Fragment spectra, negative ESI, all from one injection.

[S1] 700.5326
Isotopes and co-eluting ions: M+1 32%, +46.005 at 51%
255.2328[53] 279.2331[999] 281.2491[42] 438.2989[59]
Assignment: Ion C39H75NO7P-, likely [M-H]- of C39H76NO7P; structure open. Class: Glycerophospholipids. Estimated probability 0.99. Retention 20.4 min. Energy setting: 30.
Assigned peaks: 255.2328: C16H31O2- | 279.2331: C18H31O2- | 281.2491: C18H33O2- | 438.2989: C21H45NO6P-

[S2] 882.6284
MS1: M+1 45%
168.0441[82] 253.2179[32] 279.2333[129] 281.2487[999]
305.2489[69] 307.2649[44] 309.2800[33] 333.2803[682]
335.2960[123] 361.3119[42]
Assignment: Ion C49H89NO10P-, likely [M+HCOO]- of C48H88NO8P; structure open. Class: Glycerophospholipids. Estimated probability 0.94. Retention 20.5 min. Energy setting: 30.
Assigned peaks: 168.0441: C4H11NO4P- | 279.2333: C18H31O2- | 281.2487: C18H33O2- | 305.2489: C20H33O2- | 307.2649: C20H35O2- | 333.2803: C22H37O2- | 335.2960: C22H39O2- | 361.3119: C24H41O2-

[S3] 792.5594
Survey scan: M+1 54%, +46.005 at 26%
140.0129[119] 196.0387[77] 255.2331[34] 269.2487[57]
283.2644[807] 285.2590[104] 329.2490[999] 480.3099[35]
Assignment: phosphatidylethanolamine; PE 18:0_22:5; C45H80NO8P; [M-H]-. Retention 20.5 min. Energy setting: 30.
Assigned peaks: 140.0129: C2H7NO4P- | 196.0387: C5H11NO5P- | 269.2487: C17H33O2- | 283.2644: C18H35O2- | 285.2590: C21H33- | 329.2490: C22H33O2-

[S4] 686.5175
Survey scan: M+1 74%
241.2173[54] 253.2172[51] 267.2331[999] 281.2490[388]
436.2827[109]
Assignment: Ion C38H73NO7P-, likely [M-H]- of C38H74NO7P; structure open. Class: Glycerophospholipids. Estimated probability 0.99. Retention 20.5 min. Energy setting: 30.
Assigned peaks: 241.2173: C15H29O2- | 253.2172: C16H29O2- | 267.2331: C17H31O2- | 281.2490: C18H33O2- | 436.2827: C21H43NO6P-

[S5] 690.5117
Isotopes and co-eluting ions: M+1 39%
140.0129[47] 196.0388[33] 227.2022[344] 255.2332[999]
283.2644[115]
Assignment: PE 16:0_16:0, C37H74NO8P, [M-H]-; phosphatidylethanolamine by its class-specific fragments. Retention 20.6 min. Energy setting: 30.
Assigned peaks: 140.0129: C2H7NO4P- | 227.2022: C14H27O2- | 255.2332: C16H31O2- | 283.2644: C18H35O2-

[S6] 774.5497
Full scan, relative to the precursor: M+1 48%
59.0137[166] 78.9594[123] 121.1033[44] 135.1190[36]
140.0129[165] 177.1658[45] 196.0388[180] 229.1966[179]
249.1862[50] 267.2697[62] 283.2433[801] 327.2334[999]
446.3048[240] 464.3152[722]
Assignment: Ion C45H77NO7P-, likely [M-H]- of C45H78NO7P; structure open. Class: Glycerophospholipids. Estimated probability 0.98. Retention 20.7 min. Energy setting: 30.
Assigned peaks: 59.0137: C2H3O2- | 78.9594: O3P- | 121.1033: C9H13- | 140.0129: C2H7NO4P- | 177.1658: C13H21- | 196.0388: C5H11NO5P- | 229.1966: C17H25- | 249.1862: C16H25O2- | 267.2697: C18H35O- | 283.2433: C21H31- | 327.2334: C22H31O2- | 446.3048: C23H45NO5P- | 464.3152: C23H47NO6P-

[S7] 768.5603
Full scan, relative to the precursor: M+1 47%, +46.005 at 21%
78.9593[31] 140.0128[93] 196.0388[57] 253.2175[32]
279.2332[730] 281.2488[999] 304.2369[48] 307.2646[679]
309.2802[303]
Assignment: Ion C43H79NO8P-, likely [M-H]- of C43H80NO8P; structure open. Class: Glycerophospholipids. Estimated probability 0.99. Retention 20.7 min. Energy setting: 30.
Assigned peaks: 140.0128: C2H7NO4P- | 196.0388: C5H11NO5P- | 279.2332: C18H31O2- | 281.2488: C18H33O2- | 307.2646: C20H35O2- | 309.2802: C20H37O2-

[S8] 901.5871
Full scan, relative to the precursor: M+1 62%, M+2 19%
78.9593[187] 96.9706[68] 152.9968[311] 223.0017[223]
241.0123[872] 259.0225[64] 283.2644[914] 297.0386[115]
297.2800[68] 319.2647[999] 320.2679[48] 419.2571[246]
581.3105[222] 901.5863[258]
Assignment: Ion C48H86O13P-, likely [M-H]- of C48H87O13P; structure open. Class: Glycerophospholipids. Estimated probability 0.99. Retention 20.8 min. Energy setting: 30.
Assigned peaks: 78.9593: O3P- | 96.9706: H2O4P- | 152.9968: C3H6O5P- | 223.0017: C6H8O7P- | 241.0123: C6H10O8P- | 259.0225: C6H12O9P- | 283.2644: C18H35O2- | 297.0386: C9H14O9P- | 297.2800: C19H37O2- | 319.2647: C21H35O2- | 419.2571: C21H40O6P- | 581.3105: C27H50O11P- | 901.5863: C48H86O13P- precursor

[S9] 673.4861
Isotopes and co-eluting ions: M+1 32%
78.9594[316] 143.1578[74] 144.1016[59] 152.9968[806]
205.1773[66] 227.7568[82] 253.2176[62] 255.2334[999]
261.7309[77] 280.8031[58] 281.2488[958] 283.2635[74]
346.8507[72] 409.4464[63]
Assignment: Ion C37H70O8P-, likely [M-H]- of C37H71O8P; structure open. Class: Glycerophospholipids. Estimated probability 0.96. Retention 20.8 min. Energy setting: 30.
Assigned peaks: 78.9594: O3P- | 152.9968: C3H6O5P- | 253.2176: C16H29O2- | 255.2334: C16H31O2- | 281.2488: C18H33O2- | 283.2635: C18H35O2-

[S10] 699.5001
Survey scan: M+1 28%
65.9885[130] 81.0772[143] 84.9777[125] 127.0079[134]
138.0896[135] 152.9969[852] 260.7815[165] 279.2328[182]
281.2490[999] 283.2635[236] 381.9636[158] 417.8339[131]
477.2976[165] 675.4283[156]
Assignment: phosphatidic acid; PA 18:1_18:1; C39H73O8P; [M-H]-. Retention 20.8 min. Energy setting: 30.
Assigned peaks: 152.9969: C3H6O5P- | 279.2328: C18H31O2- | 281.2490: C18H33O2- | 283.2635: C18H35O2- | 477.2976: C24H46O7P-

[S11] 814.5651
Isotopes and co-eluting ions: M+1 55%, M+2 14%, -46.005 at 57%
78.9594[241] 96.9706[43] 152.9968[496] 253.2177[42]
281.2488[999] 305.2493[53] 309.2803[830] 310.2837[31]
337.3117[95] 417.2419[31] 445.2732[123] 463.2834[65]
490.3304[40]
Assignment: Ion formula C44H81NO10P-; adduct and structure open. Class: Glycerophospholipids. Estimated probability 0.99. Retention 20.8 min. Energy setting: 30.
Assigned peaks: 78.9594: O3P- | 96.9706: H2O4P- | 152.9968: C3H6O5P- | 253.2177: C16H29O2- | 281.2488: C18H33O2- | 305.2493: C20H33O2- | 309.2803: C20H37O2- | 337.3117: C22H41O2- | 463.2834: C23H44O7P- | 490.3304: C25H49NO6P-

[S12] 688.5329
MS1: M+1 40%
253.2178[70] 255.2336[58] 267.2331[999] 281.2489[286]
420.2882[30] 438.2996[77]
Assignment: Ion C38H75NO7P-; neutral C38H76NO7P, RDBE 2; structure open. Retention 20.8 min. Energy setting: 30.
Assigned peaks: 253.2178: C16H29O2- | 255.2336: C16H31O2- | 267.2331: C17H31O2- | 281.2489: C18H33O2- | 438.2996: C21H45NO6P-

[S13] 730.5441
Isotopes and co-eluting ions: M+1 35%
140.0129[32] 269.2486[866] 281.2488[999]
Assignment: Ion C40H77NO8P-, likely [M-H]- of C40H78NO8P; structure open. Class: Glycerophospholipids. Estimated probability 0.99. Retention 20.9 min. Energy setting: 30.
Assigned peaks: 269.2486: C17H33O2- | 281.2488: C18H33O2-

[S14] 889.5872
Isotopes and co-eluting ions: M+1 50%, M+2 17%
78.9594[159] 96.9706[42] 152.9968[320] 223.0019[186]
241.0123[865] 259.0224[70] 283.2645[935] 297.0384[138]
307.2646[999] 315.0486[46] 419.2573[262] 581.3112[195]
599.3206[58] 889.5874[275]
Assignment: Ion C47H86O13P-, likely [M-H]- of C47H87O13P; structure open. Class: Glycerophospholipids. Estimated probability 1.00. Retention 21.0 min. Energy setting: 30.
Assigned peaks: 78.9594: O3P- | 96.9706: H2O4P- | 152.9968: C3H6O5P- | 223.0019: C6H8O7P- | 241.0123: C6H10O8P- | 259.0224: C6H12O9P- | 283.2645: C18H35O2- | 297.0384: C9H14O9P- | 307.2646: C20H35O2- | 315.0486: C9H16O10P- | 419.2573: C21H40O6P- | 581.3112: C27H50O11P- | 599.3206: C27H52O12P- | 889.5874: C47H86O13P- precursor

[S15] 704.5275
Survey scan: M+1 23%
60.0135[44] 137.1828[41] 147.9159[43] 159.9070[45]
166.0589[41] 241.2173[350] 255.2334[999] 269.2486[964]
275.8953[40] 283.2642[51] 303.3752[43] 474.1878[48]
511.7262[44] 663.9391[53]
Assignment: Lipid PE 33:0 (C38H76NO8P, [M-H]-); chains and positions are not fixed. Estimated probability 0.94. Retention 21.1 min. Energy setting: 30.
Assigned peaks: 241.2173: C15H29O2- | 255.2334: C16H31O2- | 269.2486: C17H33O2- | 283.2642: C18H35O2-

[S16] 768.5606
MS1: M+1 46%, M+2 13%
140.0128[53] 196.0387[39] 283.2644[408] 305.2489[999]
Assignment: Ion C43H79NO8P-, likely [M-H]- of C43H80NO8P; structure open. Class: Glycerophospholipids. Estimated probability 0.99. Retention 21.3 min. Energy setting: 30.
Assigned peaks: 140.0128: C2H7NO4P- | 283.2644: C18H35O2- | 305.2489: C20H33O2-

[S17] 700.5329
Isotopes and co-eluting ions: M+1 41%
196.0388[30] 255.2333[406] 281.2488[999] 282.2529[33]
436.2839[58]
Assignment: Ion C39H75NO7P-, likely [M-H]- of C39H76NO7P; structure open. Class: Glycerophospholipids. Estimated probability 0.99. Retention 21.3 min. Energy setting: 30.
Assigned peaks: 255.2333: C16H31O2- | 281.2488: C18H33O2- | 436.2839: C21H43NO6P-

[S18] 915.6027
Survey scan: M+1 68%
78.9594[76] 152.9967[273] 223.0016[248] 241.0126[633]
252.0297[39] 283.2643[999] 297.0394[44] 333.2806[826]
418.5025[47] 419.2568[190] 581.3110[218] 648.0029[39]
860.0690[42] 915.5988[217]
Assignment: PI 18:0_22:3, C49H89O13P, [M-H]-; phosphatidylinositol by its class-specific fragments. Retention 21.3 min. Energy setting: 30.
Assigned peaks: 78.9594: O3P- | 152.9967: C3H6O5P- | 223.0016: C6H8O7P- | 241.0126: C6H10O8P- | 283.2643: C18H35O2- | 333.2806: C22H37O2- | 419.2568: C21H40O6P- | 581.3110: C27H50O11P- | 915.5988: C49H88O13P- precursor

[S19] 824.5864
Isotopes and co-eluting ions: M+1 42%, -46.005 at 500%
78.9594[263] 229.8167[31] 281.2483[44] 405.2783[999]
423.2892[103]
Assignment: Ion formula C46H83NO9P-; adduct and structure open. Class: Glycerophospholipids. Estimated probability 0.99. Retention 21.4 min. Energy setting: 30.
Assigned peaks: 78.9594: O3P- | 281.2483: C18H33O2- | 405.2783: C21H42O5P-

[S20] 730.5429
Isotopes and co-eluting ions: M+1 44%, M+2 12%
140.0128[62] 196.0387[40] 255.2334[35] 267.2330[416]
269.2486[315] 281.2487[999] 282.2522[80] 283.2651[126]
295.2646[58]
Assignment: phosphatidylethanolamine; PE 35:1; C40H78NO8P; [M-H]-. Retention 21.4 min. Energy setting: 30.
Assigned peaks: 140.0128: C2H7NO4P- | 196.0387: C5H11NO5P- | 267.2330: C17H31O2- | 269.2486: C17H33O2- | 281.2487: C18H33O2- | 283.2651: C18H35O2- | 295.2646: C19H35O2-

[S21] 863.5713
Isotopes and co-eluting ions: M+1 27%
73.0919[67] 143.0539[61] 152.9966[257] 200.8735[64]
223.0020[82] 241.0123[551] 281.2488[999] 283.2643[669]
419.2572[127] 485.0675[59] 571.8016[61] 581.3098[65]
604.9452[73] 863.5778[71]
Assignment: Ion C45H84O13P-, likely [M-H]- of C45H85O13P; structure open. Class: Glycerophospholipids. Estimated probability 0.97. Retention 21.4 min. Energy setting: 30.
Assigned peaks: 152.9966: C3H6O5P- | 223.0020: C6H8O7P- | 241.0123: C6H10O8P- | 281.2488: C18H33O2- | 283.2643: C18H35O2- | 419.2572: C21H40O6P- | 581.3098: C27H50O11P-

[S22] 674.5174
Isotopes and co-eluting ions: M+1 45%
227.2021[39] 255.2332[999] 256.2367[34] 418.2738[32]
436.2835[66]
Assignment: Ion C37H73NO7P-, likely [M-H]- of C37H74NO7P; structure open. Class: Glycerophospholipids. Estimated probability 0.95. Retention 21.5 min. Energy setting: 30.
Assigned peaks: 255.2332: C16H31O2- | 436.2835: C21H43NO6P-

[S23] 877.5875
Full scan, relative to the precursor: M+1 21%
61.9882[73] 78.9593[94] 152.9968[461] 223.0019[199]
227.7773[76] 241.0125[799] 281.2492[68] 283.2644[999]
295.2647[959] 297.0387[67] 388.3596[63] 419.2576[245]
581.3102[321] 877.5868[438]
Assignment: Ion C46H86O13P-, likely [M-H]- of C46H87O13P; structure open. Class: Glycerophospholipids. Estimated probability 0.97. Retention 21.6 min. Energy setting: 30.
Assigned peaks: 78.9593: O3P- | 152.9968: C3H6O5P- | 223.0019: C6H8O7P- | 241.0125: C6H10O8P- | 281.2492: C18H33O2- | 283.2644: C18H35O2- | 295.2647: C19H35O2- | 297.0387: C9H14O9P- | 419.2576: C21H40O6P- | 581.3102: C27H50O11P- | 877.5868: C46H86O13P- precursor

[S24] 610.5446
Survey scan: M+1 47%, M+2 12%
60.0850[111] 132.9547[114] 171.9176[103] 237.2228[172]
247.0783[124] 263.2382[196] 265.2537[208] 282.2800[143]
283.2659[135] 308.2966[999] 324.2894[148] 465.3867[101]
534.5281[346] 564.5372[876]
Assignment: Ion formula C37H72NO5-; adduct and structure open. Class: Sphingolipids. Estimated probability 1.00. Retention 21.7 min. Energy setting: 30.
Assigned peaks: 237.2228: C16H29O- | 263.2382: C18H31O- | 265.2537: C18H33O- | 282.2800: C18H36NO- | 283.2659: C18H35O2- | 308.2966: C20H38NO- | 534.5281: C35H68NO2- (C2H4O3 lost) | 564.5372: C36H70NO3- (CH2O2 lost)

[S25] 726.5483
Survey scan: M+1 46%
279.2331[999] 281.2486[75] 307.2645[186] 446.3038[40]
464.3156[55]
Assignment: Ion C41H77NO7P-, likely [M-H]- of C41H78NO7P; structure open. Class: Glycerophospholipids. Estimated probability 0.97. Retention 21.7 min. Energy setting: 30.
Assigned peaks: 279.2331: C18H31O2- | 281.2486: C18H33O2- | 307.2645: C20H35O2- | 446.3038: C23H45NO5P- | 464.3156: C23H47NO6P-

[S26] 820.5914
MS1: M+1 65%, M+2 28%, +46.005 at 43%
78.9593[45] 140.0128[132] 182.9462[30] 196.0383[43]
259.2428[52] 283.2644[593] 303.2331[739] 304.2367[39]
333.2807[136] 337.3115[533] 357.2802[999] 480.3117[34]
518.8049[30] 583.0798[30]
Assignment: phosphatidylethanolamine; PE 42:5; C47H84NO8P; [M-H]-. Retention 21.7 min. Energy setting: 30.
Assigned peaks: 78.9593: O3P- | 140.0128: C2H7NO4P- | 196.0383: C5H11NO5P- | 259.2428: C19H31- | 283.2644: C18H35O2- | 303.2331: C20H31O2- | 333.2807: C22H37O2- | 337.3115: C22H41O2- | 357.2802: C24H37O2-

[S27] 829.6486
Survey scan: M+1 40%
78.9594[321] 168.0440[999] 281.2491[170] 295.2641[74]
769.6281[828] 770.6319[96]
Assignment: SM 40:2;O2, C45H89N2O6P, [M+HCOO]-; sphingomyelin by its class-specific fragments. Retention 21.8 min. Energy setting: 30.
Assigned peaks: 78.9594: O3P- | 168.0440: C4H11NO4P- | 281.2491: C18H33O2- | 295.2641: C19H35O2-

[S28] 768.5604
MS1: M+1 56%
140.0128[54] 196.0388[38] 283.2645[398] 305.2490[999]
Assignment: Ion C43H79NO8P-, likely [M-H]- of C43H80NO8P; structure open. Class: Glycerophospholipids. Estimated probability 1.00. Retention 21.8 min. Energy setting: 30.
Assigned peaks: 140.0128: C2H7NO4P- | 283.2645: C18H35O2- | 305.2490: C20H33O2-

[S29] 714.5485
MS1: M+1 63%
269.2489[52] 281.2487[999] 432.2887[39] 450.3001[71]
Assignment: Ion C40H77NO7P-, likely [M-H]- of C40H78NO7P; structure open. Class: Glycerophospholipids. Estimated probability 0.99. Retention 21.8 min. Energy setting: 30.
Assigned peaks: 269.2489: C17H33O2- | 281.2487: C18H33O2- | 450.3001: C22H45NO6P-

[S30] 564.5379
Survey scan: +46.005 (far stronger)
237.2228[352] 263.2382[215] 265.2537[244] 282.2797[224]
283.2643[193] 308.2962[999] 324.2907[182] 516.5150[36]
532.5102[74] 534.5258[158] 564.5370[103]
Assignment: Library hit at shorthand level: Cer 36:1;O2 | C36H71NO3 | [M-H]-. (ceramide). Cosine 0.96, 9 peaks. Retention 21.8 min. Energy setting: 30.
Assigned peaks: 237.2228: C16H29O- | 263.2382: C18H31O- | 265.2537: C18H33O- | 282.2797: C18H36NO- | 283.2643: C18H35O2- | 308.2962: C20H38NO- | 324.2907: C20H38NO2- | 532.5102: C35H66NO2- (CH4O lost) | 534.5258: C35H68NO2- (CH2O lost) | 564.5370: C36H70NO3- precursor

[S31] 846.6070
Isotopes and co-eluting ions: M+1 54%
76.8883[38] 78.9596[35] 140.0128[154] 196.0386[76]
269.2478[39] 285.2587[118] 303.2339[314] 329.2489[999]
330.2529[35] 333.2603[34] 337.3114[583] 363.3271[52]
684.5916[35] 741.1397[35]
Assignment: [M-H]- of PE 22:1_22:5, C49H86NO8P (rule-based lipid annotation). Chain lengths come from the fragments; sn-positions and double-bond positions are open. Retention 21.8 min. Energy setting: 30.
Assigned peaks: 140.0128: C2H7NO4P- | 196.0386: C5H11NO5P- | 285.2587: C21H33- | 303.2339: C20H31O2- | 329.2489: C22H33O2- | 337.3114: C22H41O2- | 363.3271: C24H43O2-

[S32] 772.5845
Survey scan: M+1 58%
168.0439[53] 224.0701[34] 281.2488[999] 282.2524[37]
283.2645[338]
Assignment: Ion C43H83NO8P-, likely [M-H]- of C43H84NO8P; structure open. Class: Glycerophospholipids. Estimated probability 0.99. Retention 21.9 min. Energy setting: 30.
Assigned peaks: 168.0439: C4H11NO4P- | 281.2488: C18H33O2- | 283.2645: C18H35O2-
Chance of each structure for C43H84NO8P [M-H]-: PE-NMe2(18:1(11Z)/18:0), CCCCCCC=CCCCCCCCCCC(=O)OCC(COP(=O)(O)OCCN(C)C)OC(=O)CCCCCCCCCCCCCCCCC (0.07) | CCCCCCCCC=CCCCCCCCC(=O)OC(COC(=O)CCCCCCCCCCCCCCCCC)COP(=O)([O-])OC[N+](C)(C)C (0.04) | not listed (0.89)

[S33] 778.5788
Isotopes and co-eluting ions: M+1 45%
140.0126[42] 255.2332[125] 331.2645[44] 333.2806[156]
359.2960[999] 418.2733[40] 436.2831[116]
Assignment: Tentative: PE O-40:5 (C45H82NO7P, [M-H]-). Belongs to ether phosphatidylethanolamine. Retention 22.0 min. Energy setting: 30.
Assigned peaks: 140.0126: C2H7NO4P- | 331.2645: C22H35O2- | 333.2806: C22H37O2- | 359.2960: C24H39O2- | 418.2733: C21H41NO5P-

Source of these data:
Sample origin: Homo sapiens
MS platform: Thermo Q Exactive Orbitrap
Sample: strain: MiaPaCa-2; material: pancreatic cancer cells; extract: methanol/MTBE/water lipid extraction (upper MTBE phase); chromatography: Reversed phase; Cadenza CD-C18 HPLC column (3.0 μm) 2.0 mm i.d. x 150 mm length (Imtakt, CD025)
Study: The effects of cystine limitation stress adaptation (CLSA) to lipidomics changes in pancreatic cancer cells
